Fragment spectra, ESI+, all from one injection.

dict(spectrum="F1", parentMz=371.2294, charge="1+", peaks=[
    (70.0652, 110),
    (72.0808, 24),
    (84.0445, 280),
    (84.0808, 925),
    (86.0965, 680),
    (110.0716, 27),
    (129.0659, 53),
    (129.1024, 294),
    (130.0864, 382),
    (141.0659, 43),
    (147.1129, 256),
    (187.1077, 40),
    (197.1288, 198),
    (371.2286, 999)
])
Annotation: Assigned ions: 130.0864 C6H12NO2+, 129.1024 C6H13N2O+, 86.0965 C5H12N+, 84.0808 C5H10N+. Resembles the [M+H]+ spectrum of PyroGlu-Pro-Lys (NCCCCC(NC(=O)C1CCCN1C(=O)C1CCC(=O)N1)C(=O)O, m/z 355.1976); the precursor differs by +CH4. Formula C17H30N4O5, [M+H]+. The formula is firmer than the structure. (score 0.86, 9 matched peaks). Retention time: 3.1 min.

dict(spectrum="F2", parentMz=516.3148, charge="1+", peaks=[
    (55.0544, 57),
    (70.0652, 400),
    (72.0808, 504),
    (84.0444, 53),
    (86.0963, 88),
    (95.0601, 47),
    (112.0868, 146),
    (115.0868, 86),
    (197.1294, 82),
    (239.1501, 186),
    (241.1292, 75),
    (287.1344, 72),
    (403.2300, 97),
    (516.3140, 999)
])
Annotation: Fragment formulas: 239.1501 C11H19N4O2+, 72.0808 C4H10N+, 70.0652 C4H8N+. Ion C22H42N7O7+, likely [M+H]+ of C22H41N7O7; structure open. Retention time: 3.1 min.
Possible structures for C22H41N7O7 [M+H]+ (probability): CC(C)CC(NC(=O)C(CCC(=O)O)NC(=O)C(CCCNC(=N)N)NC(=O)C(N)C(C)C)C(=O)O (in silico) (9%) | CCC(C)C(NC(=O)C(CCC(=O)O)NC(=O)C(CCCNC(=N)N)NC(=O)C(N)C(C)C)C(=O)O (in silico) (4%) | none of these (87%)

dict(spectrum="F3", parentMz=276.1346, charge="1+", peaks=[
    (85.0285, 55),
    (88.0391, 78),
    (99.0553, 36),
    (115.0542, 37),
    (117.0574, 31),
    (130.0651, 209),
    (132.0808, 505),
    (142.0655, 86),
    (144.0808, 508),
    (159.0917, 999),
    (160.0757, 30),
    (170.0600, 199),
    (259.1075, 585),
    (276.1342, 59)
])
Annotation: Fragment formulas: 259.1075 C14H15N2O3+, 159.0917 C10H11N2+. Ion formula C14H18N3O3+; adduct and structure open. Retention time: 3.1 min.

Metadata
Source: Homo sapiens
Acquired on: Q Exactive
Sample metadata: treatment: after Trikafta; clinical group: cystic fibrosis
Data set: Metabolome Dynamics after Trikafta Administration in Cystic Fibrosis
